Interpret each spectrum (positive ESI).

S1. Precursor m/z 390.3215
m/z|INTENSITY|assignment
83.086|130|C6H11+
89.060|183|
93.070|106|C7H9+
107.086|232|C8H11+
121.101|217|C9H13+
135.117|1000|C10H15+
149.133|102|C11H17+
151.097|406|C6H15O4+
191.180|241|C14H23+
390.318|138|C21H44NO5+ (precursor)
Which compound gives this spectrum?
Likely formula C21H40O5 ([M+NH4]+, ion C21H44NO5+). (p = 0.90). It comes off at 635 s.

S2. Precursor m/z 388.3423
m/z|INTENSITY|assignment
83.086|165|C6H11+
93.070|183|C7H9+
95.086|531|C7H11+
107.086|319|C8H11+
109.101|364|C8H13+
121.101|239|C9H13+
135.117|1000|C10H15+
153.127|247|C10H17O+
163.133|396|C8H19O3+
191.180|183|C14H23+
Which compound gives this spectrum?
Likely formula C22H42O4 ([M+NH4]+, ion C22H46NO4+). (p = 0.95). It comes off at 666 s.

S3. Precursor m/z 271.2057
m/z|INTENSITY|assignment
145.101|83|C11H13+
159.117|44|C12H15+
169.101|108|C13H13+
187.112|101|C13H15O+
197.133|163|C15H17+
201.164|237|C15H21+
211.148|37|C16H19+
228.151|35|C16H20O+•
253.195|226|C19H25+
271.206|1000|C19H27O+ (precursor)
Which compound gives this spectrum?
The ion is C19H27O+. (p = 1.00). It comes off at 672 s.

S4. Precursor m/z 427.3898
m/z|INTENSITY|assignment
81.070|60|C6H9+
95.086|118|C7H11+
97.101|55|C7H13+
109.101|83|C8H13+
119.086|44|C9H11+
147.117|41|C11H15+
175.148|160|C13H19+
193.159|135|C13H21O+
211.169|91|C13H23O2+
228.196|1000|C13H26NO2+
Identity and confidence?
The ion is C25H51N2O3+. This ion alone may not settle the call. (p = 0.91). It comes off at 678 s.

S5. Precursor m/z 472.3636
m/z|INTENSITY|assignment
81.070|164|C6H9+
95.086|99|C7H11+
99.044|805|C5H7O2+
109.101|86|C8H13+
135.117|266|C10H15+
153.128|726|C10H17O+
185.154|94|C11H21O2+
251.164|89|C15H23O3+
269.175|1000|C15H25O4+
301.202|733|C16H29O5+
What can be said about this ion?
The ion is C26H50NO6+. (p = 0.96). It comes off at 698 s.

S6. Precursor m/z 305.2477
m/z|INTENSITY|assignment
81.070|266|C6H9+
95.086|165|C7H11+
107.085|62|C8H11+
109.101|54|C8H13+
123.117|106|C9H15+
137.133|127|C10H17+
165.127|84|C11H17O+
191.143|331|C13H19O+
287.237|84|C20H31O+
305.247|1000|C20H33O2+ (precursor)
Which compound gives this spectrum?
Likely formula C20H32O2 ([M+H]+, ion C20H33O2+). (p = 0.93). It comes off at 703 s.

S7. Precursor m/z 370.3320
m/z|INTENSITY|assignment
83.086|135|C6H11+
91.054|43|C7H7+
93.070|132|C7H9+
107.086|227|C8H11+
119.086|80|C9H11+
121.101|254|C9H13+
135.117|1000|C10H15+
149.133|76|C11H17+
163.133|121|C8H19O3+
191.180|100|C14H23+
Which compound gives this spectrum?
Best ion formula, uncertain: C22H44NO3+. (p = 0.78). It comes off at 707 s.

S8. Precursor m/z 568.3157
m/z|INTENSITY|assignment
89.060|842|C4H9O2+
121.065|578|C8H9O+
133.086|688|C6H13O3+
165.091|501|C10H13O2+
209.117|174|C12H17O3+
233.191|283|C16H25O+
277.217|476|C18H29O2+
359.206|817|C18H31O7+
471.332|1000|C26H47O7+
488.358|318|C26H50NO7+
What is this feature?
The ion is C26H50NO10S+. (p = 0.98). It comes off at 708 s.

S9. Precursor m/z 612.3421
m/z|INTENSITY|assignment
89.060|856|C4H9O2+
121.065|376|C8H9O+
133.086|728|C6H13O3+
165.091|321|C10H13O2+
177.113|239|C8H17O4+
233.191|331|C16H25O+
277.216|537|C18H29O2+
403.234|479|C20H35O8+
515.358|1000|C28H51O8+
532.384|679|C28H54NO8+
Best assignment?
The ion is C28H54NO11S+. Likely class: Benzene and substituted derivatives. (p = 0.97). It comes off at 710 s.

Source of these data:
Source given for the study: environmental samples
Mass spectrometer: Q Exactive
Preparation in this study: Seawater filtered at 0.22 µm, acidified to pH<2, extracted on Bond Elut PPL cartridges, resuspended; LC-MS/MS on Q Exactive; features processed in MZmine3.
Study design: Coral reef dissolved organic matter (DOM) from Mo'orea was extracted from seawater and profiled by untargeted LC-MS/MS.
Setting: coral reef, Mo'orea
Material: seawater DOM (PPL extract)
Method: Q Exactive LC-MS/MS, PPL extract
Title: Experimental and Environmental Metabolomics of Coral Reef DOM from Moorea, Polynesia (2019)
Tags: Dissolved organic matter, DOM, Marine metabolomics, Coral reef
